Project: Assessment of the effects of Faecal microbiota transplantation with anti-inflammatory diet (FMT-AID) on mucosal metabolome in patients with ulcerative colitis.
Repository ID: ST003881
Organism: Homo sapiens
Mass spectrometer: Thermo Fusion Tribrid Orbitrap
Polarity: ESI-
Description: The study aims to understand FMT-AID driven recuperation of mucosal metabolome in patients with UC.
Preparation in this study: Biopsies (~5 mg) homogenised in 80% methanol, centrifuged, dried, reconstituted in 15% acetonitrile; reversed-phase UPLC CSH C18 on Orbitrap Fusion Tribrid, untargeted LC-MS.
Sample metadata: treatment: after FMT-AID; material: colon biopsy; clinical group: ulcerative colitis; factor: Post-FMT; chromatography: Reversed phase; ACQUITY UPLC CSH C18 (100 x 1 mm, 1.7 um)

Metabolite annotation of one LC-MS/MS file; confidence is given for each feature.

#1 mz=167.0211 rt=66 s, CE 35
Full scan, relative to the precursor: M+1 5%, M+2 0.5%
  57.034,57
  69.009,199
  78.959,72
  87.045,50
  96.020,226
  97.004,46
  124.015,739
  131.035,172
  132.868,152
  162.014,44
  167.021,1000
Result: Assigned ions: 124.015 C4H2N3O2-, 97.004 C3HN2O2-, 96.020 C3H2N3O-, 69.009 C2HN2O-. C5H4N4O3, seen as [M-H]-; assigned to Uric acid, O=c1[nH]c(=O)c2[nH]c(O)nc2[nH]1. Likely class: Imidazopyrimidines. Estimated probability 0.91.
Candidates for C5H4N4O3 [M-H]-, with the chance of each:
Uric acid, O=c1[nH]c(=O)c2[nH]c(O)nc2[nH]1: 0.91
not listed: 0.09

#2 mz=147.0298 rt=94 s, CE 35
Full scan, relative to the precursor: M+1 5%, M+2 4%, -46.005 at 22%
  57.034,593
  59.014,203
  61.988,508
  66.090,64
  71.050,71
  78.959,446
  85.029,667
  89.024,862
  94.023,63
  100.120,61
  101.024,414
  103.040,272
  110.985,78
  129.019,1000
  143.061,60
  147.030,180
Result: Peaks explained: 129.019 C5H5O4-, 89.024 C3H5O3-. Ion formula C5H7O5-; adduct and structure open. Estimated probability 1.00.

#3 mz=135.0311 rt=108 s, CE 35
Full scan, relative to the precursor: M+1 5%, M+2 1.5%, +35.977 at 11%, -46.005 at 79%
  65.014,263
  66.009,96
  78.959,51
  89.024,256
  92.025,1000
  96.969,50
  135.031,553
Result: Assigned ions: 92.025 C4H2N3-, 65.014 C3HN2-. Ion formula C5H3N4O-; adduct and structure open. Estimated probability 0.99.

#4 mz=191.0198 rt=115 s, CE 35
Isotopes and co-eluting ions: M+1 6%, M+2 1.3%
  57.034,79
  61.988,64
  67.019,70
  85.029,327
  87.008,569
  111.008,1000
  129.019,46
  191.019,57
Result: Assigned ions: 111.008 C5H3O3-, 87.008 C3H3O3-, 85.029 C4H5O2-. Neutral formula C6H8O7 ([M-H]-); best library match Citric acid, SMILES O=C(O)CC(O)(CC(=O)O)C(=O)O. (Carboxylic acids and derivatives)

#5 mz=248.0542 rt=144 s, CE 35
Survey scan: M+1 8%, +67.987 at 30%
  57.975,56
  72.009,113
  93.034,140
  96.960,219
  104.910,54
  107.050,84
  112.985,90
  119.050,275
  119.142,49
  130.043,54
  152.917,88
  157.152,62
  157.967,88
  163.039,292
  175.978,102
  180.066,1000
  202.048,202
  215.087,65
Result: Ion formula C10H11NNaO5-; adduct and structure open. Another ion of the same compound would help confirm this. Estimated probability 0.98.

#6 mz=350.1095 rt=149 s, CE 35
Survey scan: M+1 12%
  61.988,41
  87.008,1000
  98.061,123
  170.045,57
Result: Fragments: 170.045 C7H8NO4-, 98.061 C5H8NO-, 87.008 C3H3O3-. Likely formula C13H21NO10 ([M-H]-, ion C13H20NO10-). Likely class: Organooxygen compounds. Estimated probability 0.94.
Candidates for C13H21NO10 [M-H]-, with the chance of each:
N-Acetyl-9-O-acetylneuraminic acid, CC(=O)NC1C(O)CC(O)(C(=O)O)OC1C(O)C(O)COC(C)=O: 0.47
7-O-Acetyl-N-acetylneuraminic acid, CC(=O)NC1C(O)CC(O)(C(=O)O)OC1C(OC(C)=O)C(O)CO: 0.10
CC(=O)NC(C(O)CC(=O)C(=O)O)C(O)C(O)C(O)COC(C)=O: 0.05
CC(=O)NC1C(O)CC(O)(C(=O)O)OC1C(O)C(CO)OC(C)=O: 0.04
CC(=O)NC1C(OC(C)=O)CC(O)(C(=O)O)OC1C(O)C(O)CO: 0.03
not listed: 0.31

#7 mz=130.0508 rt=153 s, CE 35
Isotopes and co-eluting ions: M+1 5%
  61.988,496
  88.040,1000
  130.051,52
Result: Best ion formula, uncertain: C5H8NO3-. Estimated probability 0.79.

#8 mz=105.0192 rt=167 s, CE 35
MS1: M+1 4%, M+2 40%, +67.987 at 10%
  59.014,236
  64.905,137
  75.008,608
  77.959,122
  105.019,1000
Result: Fragment formulas: 75.008 C2H3O3-, 59.014 C2H3O2-. Ion formula C3H5O4-; adduct and structure open. Estimated probability 0.92.

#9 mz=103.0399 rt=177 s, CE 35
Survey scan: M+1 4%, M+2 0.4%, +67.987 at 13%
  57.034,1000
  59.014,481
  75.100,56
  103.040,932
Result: Assigned ions: 59.014 C2H3O2-, 57.034 C3H5O-. Ion formula C4H7O3-; adduct and structure open. Estimated probability 0.98.

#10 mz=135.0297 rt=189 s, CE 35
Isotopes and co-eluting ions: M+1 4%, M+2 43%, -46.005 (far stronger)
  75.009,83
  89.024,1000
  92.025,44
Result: Main product ions: 89.024 C3H5O3-, 75.009 C2H3O3-. Ion formula C4H7O5-; adduct and structure open. Possibly formed in the source. Estimated probability 1.00.

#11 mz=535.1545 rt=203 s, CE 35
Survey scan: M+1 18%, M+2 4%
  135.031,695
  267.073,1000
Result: Assigned ions: 267.073 C10H11N4O5-, 135.031 C5H3N4O-. Ion formula C20H23N8O10-; adduct and structure open. Likely class: Purine nucleosides. Estimated probability 0.99.

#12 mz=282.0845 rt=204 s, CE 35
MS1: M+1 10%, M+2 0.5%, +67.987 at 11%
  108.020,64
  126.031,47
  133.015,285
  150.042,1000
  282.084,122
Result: Fragment formulas: 150.042 C5H4N5O-, 108.020 C4H2N3O-. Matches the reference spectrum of Guanosine. Formula C10H13N5O5, ion [M-H]-, structure N=c1nc(O)c2ncn(C3OC(CO)C(O)C3O)c2[nH]1. Belongs to Nucleosides, nucleotides, and analogues / Purine nucleosides.

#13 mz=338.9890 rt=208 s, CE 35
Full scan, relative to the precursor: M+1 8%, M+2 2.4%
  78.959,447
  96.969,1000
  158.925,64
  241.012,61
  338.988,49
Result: Main product ions: 96.969 H2O4P-, 78.959 O3P-. Likely formula C6H14O12P2 ([M-H]-, ion C6H13O12P2-). Likely class: Organooxygen compounds. Estimated probability 0.98.
Candidates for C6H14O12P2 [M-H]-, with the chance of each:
Fosfructose, O=P(O)(O)OCC1OC(O)(COP(=O)(O)O)C(O)C1O: 0.30
1,6-di-O-phosphono-fructose, O=C(COP(=O)(O)O)C(O)C(O)C(O)COP(=O)(O)O: 0.14
Fructose 2,6-bisphosphate, O=P(O)(O)OCC1OC(CO)(OP(=O)(O)O)C(O)C1O: 0.13
not listed: 0.43

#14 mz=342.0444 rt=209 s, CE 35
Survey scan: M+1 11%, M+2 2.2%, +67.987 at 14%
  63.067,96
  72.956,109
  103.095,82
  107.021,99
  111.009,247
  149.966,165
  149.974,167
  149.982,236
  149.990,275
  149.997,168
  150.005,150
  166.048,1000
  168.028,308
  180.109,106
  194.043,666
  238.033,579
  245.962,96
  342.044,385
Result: Likely formula C11H15NO10 ([M+Na-2H]-, ion C11H13NNaO10-). Likely class: Carboxylic acids and derivatives. Another ion of the same compound would help confirm this. Estimated probability 0.93.

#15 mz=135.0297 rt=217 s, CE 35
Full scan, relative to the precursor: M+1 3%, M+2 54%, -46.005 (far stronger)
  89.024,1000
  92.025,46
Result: Ion formula C4H7O5-; adduct and structure open. Possibly formed in the source. Estimated probability 1.00.

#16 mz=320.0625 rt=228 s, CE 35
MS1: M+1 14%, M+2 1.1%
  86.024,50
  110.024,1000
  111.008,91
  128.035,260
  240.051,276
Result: Fragment formulas: 240.051 C10H10NO6-, 128.035 C5H6NO3-, 111.008 C5H3O3-, 110.024 C5H4NO2-, 86.024 C3H4NO2-. Likely formula C11H15NO10 ([M-H]-, ion C11H14NO10-). Likely class: Carboxylic acids and derivatives. Estimated probability 1.00.
Candidates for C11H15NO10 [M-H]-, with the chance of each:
O=C(O)CCC(NC(=O)CC(O)(CC(=O)O)C(=O)O)C(=O)O: 0.47
O=C(O)CCC(NC(=O)C(O)(CC(=O)O)CC(=O)O)C(=O)O: 0.30
not listed: 0.23

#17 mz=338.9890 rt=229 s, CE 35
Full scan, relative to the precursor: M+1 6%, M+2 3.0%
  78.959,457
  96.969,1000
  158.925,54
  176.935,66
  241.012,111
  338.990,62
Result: Fragment formulas: 241.012 C6H10O8P-, 96.969 H2O4P-, 78.959 O3P-. Likely formula C6H14O12P2 ([M-H]-, ion C6H13O12P2-). Likely class: Organooxygen compounds. Estimated probability 0.99.
Candidates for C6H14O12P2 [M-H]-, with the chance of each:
Fosfructose, O=P(O)(O)OCC1OC(O)(COP(=O)(O)O)C(O)C1O: 0.30
1,6-di-O-phosphono-fructose, O=C(COP(=O)(O)O)C(O)C(O)C(O)COP(=O)(O)O: 0.14
Fructose 2,6-bisphosphate, O=P(O)(O)OCC1OC(CO)(OP(=O)(O)O)C(O)C1O: 0.13
not listed: 0.43

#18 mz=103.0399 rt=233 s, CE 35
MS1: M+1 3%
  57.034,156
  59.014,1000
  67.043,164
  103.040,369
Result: Peaks explained: 59.014 C2H3O2-, 57.034 C3H5O-. Ion formula C4H7O3-; adduct and structure open. Estimated probability 0.92.

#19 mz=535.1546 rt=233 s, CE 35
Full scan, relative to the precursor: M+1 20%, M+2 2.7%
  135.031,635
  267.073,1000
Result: Ion formula C20H23N8O10-; adduct and structure open. Likely class: Purine nucleosides. Estimated probability 0.99.

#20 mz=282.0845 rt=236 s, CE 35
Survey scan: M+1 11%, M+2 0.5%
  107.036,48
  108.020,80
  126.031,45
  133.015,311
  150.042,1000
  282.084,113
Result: The precursor loses C5H8O4 (an anhydropentose) to 150.042. [M-H]-, C10H13N5O5, c1(O)nc(=N)[nH]c2c1ncn2C1OC(CO)C(O)C1O, Guanosine [level 2]. Compound class: Nucleosides, nucleotides, and analogues / Purine nucleosides.
